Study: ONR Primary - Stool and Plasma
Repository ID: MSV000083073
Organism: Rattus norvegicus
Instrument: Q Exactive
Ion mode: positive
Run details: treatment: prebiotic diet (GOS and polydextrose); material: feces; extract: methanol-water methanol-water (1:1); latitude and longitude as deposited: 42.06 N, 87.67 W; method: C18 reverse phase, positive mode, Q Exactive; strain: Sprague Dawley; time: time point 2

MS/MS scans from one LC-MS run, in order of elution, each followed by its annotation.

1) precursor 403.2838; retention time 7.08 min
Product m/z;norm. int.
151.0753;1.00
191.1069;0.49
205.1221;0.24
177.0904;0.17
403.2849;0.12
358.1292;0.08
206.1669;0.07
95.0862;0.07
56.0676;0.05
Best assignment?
Ion formula C25H39O4+; adduct and structure open.
Annotated peaks: 95.0862 C7H11+; 151.0753 C9H11O2+; 177.0904 C11H13O2+; 191.1069 C12H15O2+; 205.1221 C13H17O2+; 403.2849 precursor

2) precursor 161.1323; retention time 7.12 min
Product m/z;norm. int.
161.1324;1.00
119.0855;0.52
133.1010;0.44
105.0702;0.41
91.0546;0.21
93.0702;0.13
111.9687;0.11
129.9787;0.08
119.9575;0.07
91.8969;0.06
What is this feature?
Ion formula C12H17+; adduct and structure open.
Annotated peaks: 91.0546 C7H7+ (C5H10 lost); 93.0702 C7H9+ (C5H8 lost); 105.0702 C8H9+ (C4H8 lost); 119.0855 C9H11+ (C3H6 lost); 133.1010 C10H13+ (C2H4 lost); 161.1324 precursor

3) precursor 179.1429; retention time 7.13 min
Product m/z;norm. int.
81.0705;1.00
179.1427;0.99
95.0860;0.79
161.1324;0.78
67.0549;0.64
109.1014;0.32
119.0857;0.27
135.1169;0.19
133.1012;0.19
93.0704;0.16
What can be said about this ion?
Ion formula C12H19O+; adduct and structure open.
Annotated peaks: 67.0549 C5H7+; 81.0705 C6H9+ (C6H10O lost); 93.0704 C7H9+ (C5H10O lost); 95.0860 C7H11+ (C5H8O lost); 109.1014 C8H13+ (C4H6O lost); 119.0857 C9H11+ (C3H8O lost); 133.1012 C10H13+ (C2H6O lost); 135.1169 C10H15+ (C2H4O lost); 161.1324 C12H17+ (H2O lost); 179.1427 precursor

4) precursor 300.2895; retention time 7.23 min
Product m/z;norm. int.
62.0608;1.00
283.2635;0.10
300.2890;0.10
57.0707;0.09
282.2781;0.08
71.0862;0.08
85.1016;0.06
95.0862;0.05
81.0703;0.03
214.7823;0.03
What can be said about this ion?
Putatively Palmitoylethanolamide (C18H37NO2, [M+H]+): C(CO)NC(=O)CCCCCCCCCCCCCCC Chain isomers are possible.
Annotated peaks: 57.0707 C4H9+; 62.0608 C2H8NO+; 71.0862 C5H11+; 81.0703 C6H9+; 85.1016 C6H13+; 95.0862 C7H11+; 283.2635 C18H35O2+ (NH3 lost); 300.2890 precursor

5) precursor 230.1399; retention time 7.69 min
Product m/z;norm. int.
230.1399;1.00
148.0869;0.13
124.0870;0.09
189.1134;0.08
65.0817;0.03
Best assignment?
Ion formula C12H16N5+; adduct and structure open.
Annotated peaks: 124.0870 C6H10N3+; 148.0869 C8H10N3+ (C4H6N2 lost); 189.1134 C10H13N4+ (C2H3N lost); 230.1399 precursor

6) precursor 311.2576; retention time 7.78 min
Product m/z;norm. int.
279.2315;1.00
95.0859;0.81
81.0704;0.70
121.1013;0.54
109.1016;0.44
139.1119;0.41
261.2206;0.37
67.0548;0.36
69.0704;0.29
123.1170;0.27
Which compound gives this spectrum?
Ion formula C19H35O3+; adduct and structure open.
Annotated peaks: 67.0548 C5H7+; 69.0704 C5H9+; 81.0704 C6H9+; 95.0859 C7H11+; 109.1016 C8H13+; 121.1013 C9H13+; 123.1170 C9H15+; 139.1119 C9H15O+; 279.2315 C18H31O2+ (CH4O lost)

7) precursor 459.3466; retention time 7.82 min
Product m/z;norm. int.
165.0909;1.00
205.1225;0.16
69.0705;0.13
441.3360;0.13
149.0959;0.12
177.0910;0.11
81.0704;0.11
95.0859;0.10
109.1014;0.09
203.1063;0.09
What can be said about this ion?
Ion formula C29H47O4+; adduct and structure open.
Annotated peaks: 69.0705 C5H9+; 81.0704 C6H9+; 95.0859 C7H11+; 109.1014 C8H13+; 149.0959 C10H13O+; 165.0909 C10H13O2+; 177.0910 C11H13O2+; 203.1063 C13H15O2+; 205.1225 C13H17O2+; 441.3360 C29H45O3+ (H2O lost)

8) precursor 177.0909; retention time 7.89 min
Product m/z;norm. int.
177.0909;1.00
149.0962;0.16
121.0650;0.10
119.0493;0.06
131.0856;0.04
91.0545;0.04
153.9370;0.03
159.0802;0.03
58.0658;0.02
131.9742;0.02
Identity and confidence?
Ion formula C11H13O2+; adduct and structure open.
Annotated peaks: 91.0545 C7H7+ (C4H6O2 lost); 119.0493 C8H7O+ (C3H6O lost); 121.0650 C8H9O+ (C3H4O lost); 131.0856 C10H11+ (CH2O2 lost); 149.0962 C10H13O+ (CO lost); 159.0802 C11H11O+ (H2O lost); 177.0909 precursor

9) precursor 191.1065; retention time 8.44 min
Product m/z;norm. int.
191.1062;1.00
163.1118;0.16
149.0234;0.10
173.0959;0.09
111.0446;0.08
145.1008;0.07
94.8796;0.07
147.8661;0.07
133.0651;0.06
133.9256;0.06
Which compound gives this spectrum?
Likely formula C12H14O2 ([M+H]+, ion C12H15O2+).
Ranked candidates for C12H14O2 [M+H]+: Ligustilide, CCCC=C1OC(=O)C2=C1CCC=C2 (0.46); 2-cyclopentyl-5-methylcyclohexa-2,5-diene-1,4-dione, CC1=CC(=O)C(C2CCCC2)=CC1=O (0.06); 3,8a-dimethyl-5,8-dihydro-4aH-naphthalene-1,4-dione, CC1=CC(=O)C2(C)CC=CCC2C1=O (0.04); none of these (0.44)
Annotated peaks: 111.0446 C6H7O2+ (C6H8 lost); 133.0651 C9H9O+ (C3H6O lost); 145.1008 C11H13+ (CH2O2 lost); 163.1118 C11H15O+ (CO lost); 173.0959 C12H13O+ (H2O lost); 191.1062 precursor

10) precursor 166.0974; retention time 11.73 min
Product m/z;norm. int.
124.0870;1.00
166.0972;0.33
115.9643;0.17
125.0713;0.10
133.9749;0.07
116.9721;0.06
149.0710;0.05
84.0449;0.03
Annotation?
Likely formula C8H11N3O ([M+H]+, ion C8H12N3O+). Likely class: Organonitrogen compounds.
Ranked candidates for C8H11N3O [M+H]+: N-(4,6-dimethylpyrimidin-2-yl)acetamide, CC(=O)Nc1nc(C)cc(C)n1 (0.05); N-(2,5-dimethylpyrimidin-4-yl)acetamide, CC(=O)Nc1nc(C)ncc1C (in silico) (0.05); none of these (0.90)
Annotated peaks: 124.0870 C6H10N3+ (C2H2O lost); 125.0713 C6H9N2O+ (C2H3N lost); 149.0710 C8H9N2O+ (NH3 lost); 166.0972 precursor

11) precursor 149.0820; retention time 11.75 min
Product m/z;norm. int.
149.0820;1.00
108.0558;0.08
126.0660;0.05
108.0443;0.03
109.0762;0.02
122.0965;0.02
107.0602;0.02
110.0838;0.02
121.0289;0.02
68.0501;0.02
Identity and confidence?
Ion formula C7H9N4+; adduct and structure open.
Annotated peaks: 68.0501 C4H6N+ (C3H3N3 lost); 107.0602 C6H7N2+ (CH2N2 lost); 108.0558 C5H6N3+ (C2H3N lost); 109.0762 C6H9N2+ (CN2 lost); 149.0820 precursor

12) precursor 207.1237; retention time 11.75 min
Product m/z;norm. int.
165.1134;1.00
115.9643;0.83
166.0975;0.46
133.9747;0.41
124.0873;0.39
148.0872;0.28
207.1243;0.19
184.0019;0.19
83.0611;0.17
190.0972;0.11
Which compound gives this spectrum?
Ion formula C10H15N4O+; adduct and structure open.
Annotated peaks: 83.0611 C4H7N2+; 124.0873 C6H10N3+ (C4H5NO lost); 148.0872 C8H10N3+ (C2H5NO lost); 165.1134 C8H13N4+ (C2H2O lost); 166.0975 C8H12N3O+ (C2H3N lost); 190.0972 C10H12N3O+ (NH3 lost); 207.1243 precursor

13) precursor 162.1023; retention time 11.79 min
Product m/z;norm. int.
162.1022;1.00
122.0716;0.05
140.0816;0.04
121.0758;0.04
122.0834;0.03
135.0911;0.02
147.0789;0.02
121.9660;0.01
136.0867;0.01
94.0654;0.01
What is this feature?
Ion formula C9H12N3+; adduct and structure open.
Annotated peaks: 94.0654 C6H8N+ (C3H4N2 lost); 121.0758 C7H9N2+ (C2H3N lost); 122.0716 C6H8N3+ (C3H4 lost); 122.0834 C7H10N2+•; 135.0911 C8H11N2+ (HCN lost); 136.0867 C7H10N3+ (C2H2 lost); 147.0789 C8H9N3+•; 162.1022 precursor

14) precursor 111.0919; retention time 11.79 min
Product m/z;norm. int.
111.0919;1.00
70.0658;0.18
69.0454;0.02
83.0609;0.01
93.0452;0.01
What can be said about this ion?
Ion formula C6H11N2+; adduct and structure open.
Annotated peaks: 69.0454 C3H5N2+ (C3H6 lost); 70.0658 C4H8N+ (C2H3N lost); 83.0609 C4H7N2+ (C2H4 lost); 111.0919 precursor

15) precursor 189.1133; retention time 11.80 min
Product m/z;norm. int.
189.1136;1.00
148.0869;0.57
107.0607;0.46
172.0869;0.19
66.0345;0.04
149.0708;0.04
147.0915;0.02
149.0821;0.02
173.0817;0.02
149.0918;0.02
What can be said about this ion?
Ion formula C10H13N4+; adduct and structure open.
Annotated peaks: 66.0345 C4H4N+; 107.0607 C6H7N2+ (C4H6N2 lost); 147.0915 C9H11N2+ (CH2N2 lost); 148.0869 C8H10N3+ (C2H3N lost); 149.0821 C7H9N4+ (C3H4 lost); 172.0869 C10H10N3+ (NH3 lost); 189.1136 precursor

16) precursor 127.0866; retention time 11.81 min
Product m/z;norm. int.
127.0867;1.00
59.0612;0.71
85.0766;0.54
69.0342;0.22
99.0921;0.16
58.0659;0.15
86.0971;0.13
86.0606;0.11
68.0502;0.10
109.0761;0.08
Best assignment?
Likely formula C6H10N2O ([M+H]+, ion C6H11N2O+).
Ranked candidates for C6H10N2O [M+H]+: 2,4-dimethyl-4,5-dihydro-1H-pyrimidin-6-one, CC1=NC(C)CC(=O)N1 (0.45); 2-methyl-1,4,5,6-tetrahydro-1,3-diazepin-7-one, CC1=NCCCC(=O)N1 (0.06); none of these (0.49)
Annotated peaks: 58.0659 C3H8N+ (C3H3NO lost); 59.0612 C2H7N2+ (C4H4O lost); 68.0502 C4H6N+ (C2H5NO lost); 69.0342 C4H5O+ (C2H6N2 lost); 85.0766 C4H9N2+ (C2H2O lost); 86.0606 C4H8NO+ (C2H3N lost); 99.0921 C5H11N2+ (CO lost); 109.0761 C6H9N2+ (H2O lost); 127.0867 precursor

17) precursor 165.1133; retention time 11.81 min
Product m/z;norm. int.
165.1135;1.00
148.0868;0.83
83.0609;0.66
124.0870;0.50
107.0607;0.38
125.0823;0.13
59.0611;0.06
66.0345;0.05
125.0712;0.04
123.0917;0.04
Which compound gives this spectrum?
Ion formula C8H13N4+; adduct and structure open.
Annotated peaks: 59.0611 C2H7N2+; 66.0345 C4H4N+ (C4H9N3 lost); 83.0609 C4H7N2+ (C4H6N2 lost); 107.0607 C6H7N2+ (C2H6N2 lost); 123.0917 C7H11N2+ (CH2N2 lost); 124.0870 C6H10N3+ (C2H3N lost); 125.0823 C5H9N4+ (C3H4 lost); 148.0868 C8H10N3+ (NH3 lost); 165.1135 precursor

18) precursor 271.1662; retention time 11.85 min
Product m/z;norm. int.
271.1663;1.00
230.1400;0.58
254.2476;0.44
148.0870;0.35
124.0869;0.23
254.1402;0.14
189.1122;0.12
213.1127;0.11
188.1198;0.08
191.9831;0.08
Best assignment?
Ion formula C14H19N6+; adduct and structure open. This ion alone may not settle the call.
Annotated peaks: 124.0869 C6H10N3+; 148.0870 C8H10N3+; 230.1400 C12H16N5+ (C2H3N lost); 254.1402 C14H16N5+ (NH3 lost); 271.1663 precursor
